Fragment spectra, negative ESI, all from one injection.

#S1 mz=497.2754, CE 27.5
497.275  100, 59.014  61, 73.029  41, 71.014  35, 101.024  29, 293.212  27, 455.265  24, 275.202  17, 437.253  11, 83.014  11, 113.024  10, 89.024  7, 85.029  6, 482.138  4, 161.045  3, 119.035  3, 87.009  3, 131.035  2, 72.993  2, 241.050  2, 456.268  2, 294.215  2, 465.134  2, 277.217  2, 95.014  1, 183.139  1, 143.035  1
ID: Ion formula C26H41O9-; adduct and structure open. Estimated probability 0.98.

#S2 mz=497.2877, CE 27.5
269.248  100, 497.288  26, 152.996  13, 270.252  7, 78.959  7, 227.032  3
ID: [M-H]- of LPG 17:0, C23H47O9P (rule-based lipid annotation).

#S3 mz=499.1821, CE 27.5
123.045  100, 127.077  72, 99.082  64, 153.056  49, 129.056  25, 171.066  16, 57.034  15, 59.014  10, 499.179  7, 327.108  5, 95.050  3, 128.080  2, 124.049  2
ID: Likely formula C23H32O12 ([M-H]-, ion C23H31O12-). Estimated probability 0.98.

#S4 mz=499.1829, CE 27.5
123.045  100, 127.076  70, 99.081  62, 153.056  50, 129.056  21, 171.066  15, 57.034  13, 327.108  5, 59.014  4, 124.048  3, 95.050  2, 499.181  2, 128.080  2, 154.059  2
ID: Likely formula C23H32O12 ([M-H]-, ion C23H31O12-). Estimated probability 0.98.

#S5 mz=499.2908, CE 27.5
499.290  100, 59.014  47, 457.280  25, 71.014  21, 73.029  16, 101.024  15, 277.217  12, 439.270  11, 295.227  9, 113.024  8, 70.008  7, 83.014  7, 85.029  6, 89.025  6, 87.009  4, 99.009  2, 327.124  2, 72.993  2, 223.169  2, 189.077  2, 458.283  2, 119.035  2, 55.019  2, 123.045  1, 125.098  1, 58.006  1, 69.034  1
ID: Ion formula C26H43O9-; adduct and structure open. Estimated probability 0.98.

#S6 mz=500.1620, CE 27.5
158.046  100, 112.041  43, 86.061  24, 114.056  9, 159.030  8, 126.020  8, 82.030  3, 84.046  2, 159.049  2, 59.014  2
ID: Best ion formula, uncertain: C18H30NO15-. Estimated probability 0.57.

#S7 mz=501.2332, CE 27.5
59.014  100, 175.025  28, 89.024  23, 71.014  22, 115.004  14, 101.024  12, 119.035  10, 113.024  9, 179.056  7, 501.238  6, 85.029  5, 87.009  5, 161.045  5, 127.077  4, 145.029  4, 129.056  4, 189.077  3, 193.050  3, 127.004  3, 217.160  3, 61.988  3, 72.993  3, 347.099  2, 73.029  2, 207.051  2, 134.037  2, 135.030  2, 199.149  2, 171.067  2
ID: Likely formula C24H38O11 ([M-H]-, ion C24H37O11-). Estimated probability 0.92.

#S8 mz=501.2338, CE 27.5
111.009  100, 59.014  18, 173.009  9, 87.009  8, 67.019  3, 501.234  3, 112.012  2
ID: Likely formula C24H38O11 ([M-H]-, ion C24H37O11-). Estimated probability 0.96.

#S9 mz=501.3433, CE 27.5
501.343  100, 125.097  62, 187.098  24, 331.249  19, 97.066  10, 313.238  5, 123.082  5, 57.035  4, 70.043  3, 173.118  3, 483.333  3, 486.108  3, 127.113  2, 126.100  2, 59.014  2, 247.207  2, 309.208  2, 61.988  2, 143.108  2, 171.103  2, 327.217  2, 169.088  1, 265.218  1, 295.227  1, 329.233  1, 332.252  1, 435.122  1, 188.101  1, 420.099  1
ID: Likely formula C27H50O8 ([M-H]-, ion C27H49O8-). Estimated probability 0.98.

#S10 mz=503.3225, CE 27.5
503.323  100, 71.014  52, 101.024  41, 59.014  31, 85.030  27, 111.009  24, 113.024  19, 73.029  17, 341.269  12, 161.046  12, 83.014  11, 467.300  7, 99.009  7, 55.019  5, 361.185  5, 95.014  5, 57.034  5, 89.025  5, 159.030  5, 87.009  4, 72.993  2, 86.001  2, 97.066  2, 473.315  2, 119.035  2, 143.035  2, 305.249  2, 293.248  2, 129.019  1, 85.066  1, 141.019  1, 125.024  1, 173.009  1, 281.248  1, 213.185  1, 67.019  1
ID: Ion formula C26H47O9-; adduct and structure open. Estimated probability 0.93.

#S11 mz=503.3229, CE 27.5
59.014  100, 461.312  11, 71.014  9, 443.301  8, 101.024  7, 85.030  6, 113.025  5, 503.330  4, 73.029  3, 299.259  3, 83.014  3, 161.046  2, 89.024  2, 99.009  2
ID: Likely formula C26H48O9 ([M-H]-, ion C26H47O9-). Class: Fatty Acyls. Estimated probability 0.99.

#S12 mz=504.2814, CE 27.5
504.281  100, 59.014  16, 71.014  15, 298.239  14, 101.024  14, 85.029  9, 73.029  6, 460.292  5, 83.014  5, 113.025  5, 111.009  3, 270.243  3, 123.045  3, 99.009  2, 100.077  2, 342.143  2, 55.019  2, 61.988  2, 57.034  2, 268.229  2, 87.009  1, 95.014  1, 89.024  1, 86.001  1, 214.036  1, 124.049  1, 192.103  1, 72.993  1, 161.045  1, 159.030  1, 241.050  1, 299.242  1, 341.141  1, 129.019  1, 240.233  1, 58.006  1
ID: Ion formula C24H42NO10-; adduct and structure open. Estimated probability 0.95.

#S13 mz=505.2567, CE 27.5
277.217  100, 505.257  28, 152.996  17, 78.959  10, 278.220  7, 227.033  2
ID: lysophosphatidylglycerol; LPG 18:3; C24H43O9P; [M-H]-. The chain is known only by its carbons and double bonds.

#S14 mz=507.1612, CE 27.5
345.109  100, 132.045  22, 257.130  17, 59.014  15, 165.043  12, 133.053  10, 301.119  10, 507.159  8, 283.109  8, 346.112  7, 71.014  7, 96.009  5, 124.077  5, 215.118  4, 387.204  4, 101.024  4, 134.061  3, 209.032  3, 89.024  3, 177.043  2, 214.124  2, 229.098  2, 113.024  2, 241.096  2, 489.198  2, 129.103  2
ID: Likely formula C23H28N2O11 ([M-H]-, ion C23H27N2O11-). Estimated probability 0.95.

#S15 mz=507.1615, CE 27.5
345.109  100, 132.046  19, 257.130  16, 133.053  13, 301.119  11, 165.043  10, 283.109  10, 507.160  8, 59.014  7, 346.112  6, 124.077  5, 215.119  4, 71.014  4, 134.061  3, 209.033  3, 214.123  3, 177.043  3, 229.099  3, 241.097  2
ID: Likely formula C23H28N2O11 ([M-H]-, ion C23H27N2O11-). Estimated probability 0.96.

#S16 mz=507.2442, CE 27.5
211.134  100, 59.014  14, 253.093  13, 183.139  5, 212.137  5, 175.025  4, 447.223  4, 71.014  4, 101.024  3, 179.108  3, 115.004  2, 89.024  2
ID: Ion formula C23H39O12-; adduct and structure open. Estimated probability 0.99.

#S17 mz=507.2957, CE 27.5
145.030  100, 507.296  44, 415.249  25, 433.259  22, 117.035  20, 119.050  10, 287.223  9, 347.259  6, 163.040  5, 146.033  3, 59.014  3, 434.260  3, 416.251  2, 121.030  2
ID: Ion formula C28H43O8-; adduct and structure open. Estimated probability 1.00.

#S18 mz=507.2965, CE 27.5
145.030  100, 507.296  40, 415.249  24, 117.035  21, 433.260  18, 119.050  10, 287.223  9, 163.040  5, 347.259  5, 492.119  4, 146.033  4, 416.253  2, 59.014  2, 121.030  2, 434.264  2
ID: Ion formula C28H43O8-; adduct and structure open. Estimated probability 1.00.

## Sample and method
Organism listed for the study: Bletilla striata
MS platform: Q Exactive
Project: Reference metabolome of Bletilla striata, several tissues, redundant spectra removed
